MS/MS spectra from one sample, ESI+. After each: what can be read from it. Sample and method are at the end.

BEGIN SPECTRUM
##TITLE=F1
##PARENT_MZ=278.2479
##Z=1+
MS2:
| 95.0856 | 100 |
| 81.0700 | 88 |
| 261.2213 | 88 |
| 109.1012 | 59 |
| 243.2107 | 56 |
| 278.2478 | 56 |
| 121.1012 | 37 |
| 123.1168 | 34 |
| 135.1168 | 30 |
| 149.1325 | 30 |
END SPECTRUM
The ion is C18H32NO+. Retention time: 10.8 min.
Peak formulas, by exact mass: 278.2478 C18H32NO+ precursor; 261.2213 C18H29O+ loss of NH3; 243.2107 C18H27+ loss of H2O + NH3; 149.1325 C11H17+ loss of C7H15NO; 135.1168 C10H15+ loss of C8H17NO; 123.1168 C9H15+ loss of C9H17NO; 121.1012 C9H13+ loss of C9H19NO; 109.1012 C8H13+ loss of C10H19NO; 95.0856 C7H11+ loss of C11H21NO; 81.0700 C6H9+ loss of C12H23NO

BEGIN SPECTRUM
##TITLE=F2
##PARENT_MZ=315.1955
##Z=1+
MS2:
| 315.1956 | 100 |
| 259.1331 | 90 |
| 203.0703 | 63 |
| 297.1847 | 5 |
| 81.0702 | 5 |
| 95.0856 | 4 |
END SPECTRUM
The ion is C20H27O3+. Retention time: 10.6 min.
Peak formulas, by exact mass: 315.1956 C20H27O3+ precursor; 297.1847 C20H25O2+ loss of H2O; 259.1331 C16H19O3+ loss of C4H8; 203.0703 C12H11O3+ loss of C8H16; 95.0856 C7H11+; 81.0702 C6H9+

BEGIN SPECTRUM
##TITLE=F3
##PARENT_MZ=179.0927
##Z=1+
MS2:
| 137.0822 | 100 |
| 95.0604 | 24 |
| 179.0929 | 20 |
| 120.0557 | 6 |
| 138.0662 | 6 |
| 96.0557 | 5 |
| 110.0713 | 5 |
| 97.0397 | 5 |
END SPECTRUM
The ion is C8H11N4O+. Retention time: 11.1 min.
Peak formulas, by exact mass: 179.0929 C8H11N4O+ precursor; 138.0662 C6H8N3O+ loss of C2H3N; 137.0822 C6H9N4+ loss of C2H2O; 120.0557 C6H6N3+ loss of C2H5NO; 110.0713 C5H8N3+ loss of C3H3NO; 97.0397 C4H5N2O+ loss of C4H6N2; 96.0557 C4H6N3+ loss of C4H5NO; 95.0604 C5H7N2+ loss of C3H4N2O

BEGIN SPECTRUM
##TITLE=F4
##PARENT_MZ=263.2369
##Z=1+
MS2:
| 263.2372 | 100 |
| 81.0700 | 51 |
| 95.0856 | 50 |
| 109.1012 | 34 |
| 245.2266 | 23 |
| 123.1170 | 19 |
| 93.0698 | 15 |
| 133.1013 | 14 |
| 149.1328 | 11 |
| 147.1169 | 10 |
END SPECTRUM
The ion is C18H31O+. Retention time: 11.1 min.
Peak formulas, by exact mass: 263.2372 C18H31O+ precursor; 245.2266 C18H29+ loss of H2O; 149.1328 C11H17+ loss of C7H14O; 147.1169 C11H15+ loss of C7H16O; 133.1013 C10H13+ loss of C8H18O; 123.1170 C9H15+ loss of C9H16O; 109.1012 C8H13+ loss of C10H18O; 95.0856 C7H11+ loss of C11H20O; 93.0698 C7H9+ loss of C11H22O; 81.0700 C6H9+ loss of C12H22O

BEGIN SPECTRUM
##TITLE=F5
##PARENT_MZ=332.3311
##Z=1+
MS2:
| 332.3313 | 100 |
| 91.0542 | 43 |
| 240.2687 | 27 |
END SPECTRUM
Benzyl-dimethyl-tetradecylammonium, CCCCCCCCCCCCCC[N+](C)(C)Cc1ccccc1 or a close isomer (C23H42N, [M]+). Likely class: Benzene and substituted derivatives. Retention time: 10.6 min.
Peak formulas, by exact mass: 332.3313 C23H42N+ precursor; 240.2687 C16H34N+ loss of C7H8; 91.0542 C7H7+
Chance of each structure for C23H42N [M]+: Benzyl-dimethyl-tetradecylammonium, CCCCCCCCCCCCCC[N+](C)(C)Cc1ccccc1, p=99%; other, p=1%

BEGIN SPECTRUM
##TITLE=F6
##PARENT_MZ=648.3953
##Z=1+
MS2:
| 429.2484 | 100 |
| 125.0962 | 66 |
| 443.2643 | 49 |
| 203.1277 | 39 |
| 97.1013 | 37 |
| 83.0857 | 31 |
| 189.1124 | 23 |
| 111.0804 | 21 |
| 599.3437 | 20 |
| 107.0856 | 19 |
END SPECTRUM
Ion C32H58NO12+, likely [M+NH4]+ of C32H54O12; structure open. Retention time: 10.8 min.
Peak formulas, by exact mass: 599.3437 C31H51O11+ loss of CH7NO; 443.2643 C23H39O8+; 429.2484 C22H37O8+; 203.1277 C10H19O4+; 189.1124 C9H17O4+; 125.0962 C8H13O+; 111.0804 C7H11O+; 107.0856 C8H11+; 97.1013 C7H13+; 83.0857 C6H11+

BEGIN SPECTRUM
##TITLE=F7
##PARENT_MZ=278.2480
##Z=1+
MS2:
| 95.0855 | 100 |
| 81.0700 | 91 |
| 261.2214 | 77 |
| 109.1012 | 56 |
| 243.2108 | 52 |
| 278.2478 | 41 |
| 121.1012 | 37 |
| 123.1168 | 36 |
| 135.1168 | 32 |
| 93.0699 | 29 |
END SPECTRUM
The ion is C18H32NO+. Retention time: 11.0 min.
Peak formulas, by exact mass: 278.2478 C18H32NO+ precursor; 261.2214 C18H29O+ loss of NH3; 243.2108 C18H27+ loss of H2O + NH3; 135.1168 C10H15+ loss of C8H17NO; 123.1168 C9H15+ loss of C9H17NO; 121.1012 C9H13+ loss of C9H19NO; 109.1012 C8H13+ loss of C10H19NO; 95.0855 C7H11+ loss of C11H21NO; 93.0699 C7H9+ loss of C11H23NO; 81.0700 C6H9+ loss of C12H23NO

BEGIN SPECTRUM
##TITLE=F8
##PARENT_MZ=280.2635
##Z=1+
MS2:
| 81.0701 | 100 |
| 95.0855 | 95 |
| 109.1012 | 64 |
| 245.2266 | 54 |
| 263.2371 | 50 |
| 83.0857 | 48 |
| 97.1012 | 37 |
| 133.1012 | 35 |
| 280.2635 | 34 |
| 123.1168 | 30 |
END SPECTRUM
The ion is C18H34NO+. Retention time: 10.5 min.
Peak formulas, by exact mass: 280.2635 C18H34NO+ precursor; 263.2371 C18H31O+ loss of NH3; 245.2266 C18H29+ loss of H2O + NH3; 133.1012 C10H13+ loss of C8H21NO; 123.1168 C9H15+ loss of C9H19NO; 109.1012 C8H13+ loss of C10H21NO; 97.1012 C7H13+ loss of C11H21NO; 95.0855 C7H11+ loss of C11H23NO; 83.0857 C6H11+ loss of C12H23NO; 81.0701 C6H9+ loss of C12H25NO

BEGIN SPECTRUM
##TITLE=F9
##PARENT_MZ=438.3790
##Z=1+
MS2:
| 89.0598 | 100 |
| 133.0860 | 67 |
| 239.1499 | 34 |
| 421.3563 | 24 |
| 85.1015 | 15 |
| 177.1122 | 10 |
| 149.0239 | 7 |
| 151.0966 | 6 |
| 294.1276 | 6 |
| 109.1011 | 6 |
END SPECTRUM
Ion C23H52NO6+, likely [M+NH4]+ of C23H48O6; structure open. Likely class: Organooxygen compounds. Retention time: 11.2 min.
Peak formulas, by exact mass: 239.1499 C10H23O6+ loss of C13H29N; 151.0966 C6H15O4+; 109.1011 C8H13+; 85.1015 C6H13+
Chance of each structure for C23H48O6 [M+NH4]+: 2-[2-[2-[2-(2-tridecoxyethoxy)ethoxy]ethoxy]ethoxy]ethanol, CCCCCCCCCCCCCOCCOCCOCCOCCOCCO, p=30%; other, p=70%

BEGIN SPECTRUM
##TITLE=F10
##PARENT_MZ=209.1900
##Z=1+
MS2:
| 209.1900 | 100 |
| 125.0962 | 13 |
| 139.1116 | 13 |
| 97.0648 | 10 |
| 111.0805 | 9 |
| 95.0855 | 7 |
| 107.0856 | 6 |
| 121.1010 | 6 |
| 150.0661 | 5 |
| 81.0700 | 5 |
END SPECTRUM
The ion is C14H25O+. Retention time: 10.6 min.
Peak formulas, by exact mass: 209.1900 C14H25O+ precursor; 139.1116 C9H15O+ loss of C5H10; 125.0962 C8H13O+ loss of C6H12; 121.1010 C9H13+ loss of C5H12O; 111.0805 C7H11O+ loss of C7H14; 107.0856 C8H11+ loss of C6H14O; 97.0648 C6H9O+ loss of C8H16; 95.0855 C7H11+ loss of C7H14O; 81.0700 C6H9+ loss of C8H16O

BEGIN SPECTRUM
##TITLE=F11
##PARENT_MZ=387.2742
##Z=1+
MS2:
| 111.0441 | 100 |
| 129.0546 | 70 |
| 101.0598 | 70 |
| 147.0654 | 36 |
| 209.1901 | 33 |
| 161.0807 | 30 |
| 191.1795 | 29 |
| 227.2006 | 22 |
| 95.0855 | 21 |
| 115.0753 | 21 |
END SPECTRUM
Ion C21H39O6+, likely [M+H]+ of C21H38O6; structure open. Likely class: Fatty Acyls. Retention time: 10.7 min.
Peak formulas, by exact mass: 227.2006 C14H27O2+ loss of C7H12O4; 209.1901 C14H25O+ loss of C7H14O5; 191.1795 C14H23+ loss of C7H16O6; 161.0807 C7H13O4+; 147.0654 C6H11O4+; 129.0546 C6H9O3+; 115.0753 C6H11O2+; 111.0441 C6H7O2+; 101.0598 C5H9O2+; 95.0855 C7H11+

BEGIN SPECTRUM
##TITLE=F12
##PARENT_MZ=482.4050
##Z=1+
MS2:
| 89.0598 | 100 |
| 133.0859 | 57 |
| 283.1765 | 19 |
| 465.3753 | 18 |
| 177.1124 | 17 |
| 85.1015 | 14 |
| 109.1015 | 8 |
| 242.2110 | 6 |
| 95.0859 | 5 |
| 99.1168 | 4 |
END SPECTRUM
Ion C25H56NO7+, likely [M+NH4]+ of C25H52O7; structure open. Likely class: Organooxygen compounds. Retention time: 11.1 min.
Peak formulas, by exact mass: 242.2110 C14H28NO2+; 109.1015 C8H13+; 99.1168 C7H15+; 95.0859 C7H11+; 85.1015 C6H13+
Chance of each structure for C25H52O7 [M+NH4]+: CCCCCCCCCCCCCOCCOCCOCCOCCOCCOCCO, p=30%; CC(C)CCCCCCCCCCOCCOCCOCCOCCOCCOCCO, p=9%; other, p=61%

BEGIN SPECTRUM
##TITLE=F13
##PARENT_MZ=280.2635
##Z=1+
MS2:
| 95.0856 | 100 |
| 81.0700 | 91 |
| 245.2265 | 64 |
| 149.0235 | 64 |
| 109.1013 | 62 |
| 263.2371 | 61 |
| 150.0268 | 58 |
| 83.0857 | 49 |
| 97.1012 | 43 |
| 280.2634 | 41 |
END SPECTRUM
The ion is C18H34NO+. Likely class: Fatty Acyls. Retention time: 10.6 min.
Peak formulas, by exact mass: 280.2634 C18H34NO+ precursor; 263.2371 C18H31O+ loss of NH3; 245.2265 C18H29+ loss of H2O + NH3; 109.1013 C8H13+ loss of C10H21NO; 97.1012 C7H13+ loss of C11H21NO; 95.0856 C7H11+ loss of C11H23NO; 83.0857 C6H11+ loss of C12H23NO; 81.0700 C6H9+ loss of C12H25NO

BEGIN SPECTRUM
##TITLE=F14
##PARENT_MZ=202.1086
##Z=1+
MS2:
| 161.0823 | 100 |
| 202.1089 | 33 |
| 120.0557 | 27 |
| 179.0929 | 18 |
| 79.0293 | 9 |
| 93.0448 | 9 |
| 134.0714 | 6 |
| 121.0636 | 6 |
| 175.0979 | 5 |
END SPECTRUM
The ion is C10H12N5+. Retention time: 11.2 min.
Peak formulas, by exact mass: 202.1089 C10H12N5+ precursor; 175.0979 C9H11N4+ loss of HCN; 161.0823 C8H9N4+ loss of C2H3N; 134.0714 C7H8N3+ loss of C3H4N2; 120.0557 C6H6N3+ loss of C4H6N2; 93.0448 C5H5N2+ loss of C5H7N3; 79.0293 C4H3N2+ loss of C6H9N3

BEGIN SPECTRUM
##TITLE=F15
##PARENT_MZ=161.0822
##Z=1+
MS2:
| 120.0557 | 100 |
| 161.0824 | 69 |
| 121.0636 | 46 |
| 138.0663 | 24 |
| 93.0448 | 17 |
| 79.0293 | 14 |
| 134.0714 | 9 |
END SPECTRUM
The ion is C8H9N4+. Retention time: 11.1 min.
Peak formulas, by exact mass: 161.0824 C8H9N4+ precursor; 134.0714 C7H8N3+ loss of HCN; 121.0636 C6H7N3+•; 120.0557 C6H6N3+ loss of C2H3N; 93.0448 C5H5N2+ loss of C3H4N2; 79.0293 C4H3N2+ loss of C4H6N2

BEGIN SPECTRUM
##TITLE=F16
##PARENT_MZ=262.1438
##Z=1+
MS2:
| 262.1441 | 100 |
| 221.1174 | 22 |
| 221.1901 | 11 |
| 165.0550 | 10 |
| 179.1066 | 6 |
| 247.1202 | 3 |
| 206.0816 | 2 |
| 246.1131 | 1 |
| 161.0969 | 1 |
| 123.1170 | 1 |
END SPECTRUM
The ion is C15H20NO3+. Retention time: 10.5 min.
Peak formulas, by exact mass: 262.1441 C15H20NO3+ precursor; 247.1202 C14H17NO3+•; 246.1131 C14H16NO3+ loss of CH4; 221.1174 C13H17O3+ loss of C2H3N; 206.0816 C11H12NO3+ loss of C4H8; 179.1066 C11H15O2+ loss of C4H5NO; 165.0550 C9H9O3+ loss of C6H11N; 161.0969 C11H13O+ loss of C4H7NO2; 123.1170 C9H15+ loss of C6H5NO3

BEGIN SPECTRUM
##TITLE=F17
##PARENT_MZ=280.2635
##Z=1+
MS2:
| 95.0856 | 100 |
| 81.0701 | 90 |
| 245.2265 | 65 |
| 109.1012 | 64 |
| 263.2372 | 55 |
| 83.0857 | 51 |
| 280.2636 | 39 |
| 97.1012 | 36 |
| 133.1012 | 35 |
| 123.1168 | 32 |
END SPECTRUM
The ion is C18H34NO+. Likely class: Fatty Acyls. Retention time: 10.9 min.
Peak formulas, by exact mass: 280.2636 C18H34NO+ precursor; 263.2372 C18H31O+ loss of NH3; 245.2265 C18H29+ loss of H2O + NH3; 133.1012 C10H13+ loss of C8H21NO; 123.1168 C9H15+ loss of C9H19NO; 109.1012 C8H13+ loss of C10H21NO; 97.1012 C7H13+ loss of C11H21NO; 95.0856 C7H11+ loss of C11H23NO; 83.0857 C6H11+ loss of C12H23NO; 81.0701 C6H9+ loss of C12H25NO

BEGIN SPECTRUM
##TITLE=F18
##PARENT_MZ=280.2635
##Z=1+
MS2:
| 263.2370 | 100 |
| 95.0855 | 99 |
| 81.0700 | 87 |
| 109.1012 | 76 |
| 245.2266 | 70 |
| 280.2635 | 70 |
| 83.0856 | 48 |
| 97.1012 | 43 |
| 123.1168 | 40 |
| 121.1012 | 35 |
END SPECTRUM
The ion is C18H34NO+. Likely class: Fatty Acyls. Retention time: 11.1 min.
Peak formulas, by exact mass: 280.2635 C18H34NO+ precursor; 263.2370 C18H31O+ loss of NH3; 245.2266 C18H29+ loss of H2O + NH3; 123.1168 C9H15+ loss of C9H19NO; 121.1012 C9H13+ loss of C9H21NO; 109.1012 C8H13+ loss of C10H21NO; 97.1012 C7H13+ loss of C11H21NO; 95.0855 C7H11+ loss of C11H23NO; 83.0856 C6H11+ loss of C12H23NO; 81.0700 C6H9+ loss of C12H25NO

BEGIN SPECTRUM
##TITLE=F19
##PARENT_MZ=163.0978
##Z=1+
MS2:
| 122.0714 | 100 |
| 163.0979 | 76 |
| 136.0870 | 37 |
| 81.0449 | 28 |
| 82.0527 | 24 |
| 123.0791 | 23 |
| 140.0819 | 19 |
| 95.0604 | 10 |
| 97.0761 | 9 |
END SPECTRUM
The ion is C8H11N4+. Retention time: 11.1 min.
Peak formulas, by exact mass: 163.0979 C8H11N4+ precursor; 136.0870 C7H10N3+ loss of HCN; 123.0791 C6H9N3+•; 122.0714 C6H8N3+ loss of C2H3N; 97.0761 C5H9N2+ loss of C3H2N2; 95.0604 C5H7N2+ loss of C3H4N2; 81.0449 C4H5N2+ loss of C4H6N2

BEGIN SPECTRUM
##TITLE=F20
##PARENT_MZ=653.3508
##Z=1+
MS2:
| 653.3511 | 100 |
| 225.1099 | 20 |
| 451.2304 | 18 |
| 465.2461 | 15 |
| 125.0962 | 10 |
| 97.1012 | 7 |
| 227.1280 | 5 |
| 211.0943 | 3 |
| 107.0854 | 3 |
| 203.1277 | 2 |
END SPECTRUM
Ion C32H54NaO12+, likely [M+Na]+ of C32H54O12; structure open. Retention time: 10.5 min.
Peak formulas, by exact mass: 653.3511 C32H54NaO12+ precursor; 465.2461 C23H38NaO8+ loss of C9H16O4; 451.2304 C22H36NaO8+; 227.1280 C12H19O4+; 225.1099 C10H18NaO4+; 211.0943 C9H16NaO4+; 203.1277 C10H19O4+; 125.0962 C8H13O+; 107.0854 C8H11+; 97.1012 C7H13+

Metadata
Source given for the study: environmental samples
Mass spectrometer: Q Exactive
Method: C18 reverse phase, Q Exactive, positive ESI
Extract: solid phase extraction (PPL), methanol
Material: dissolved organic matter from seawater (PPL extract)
Data set: Lab ETNP 2017 and 2018
Accession: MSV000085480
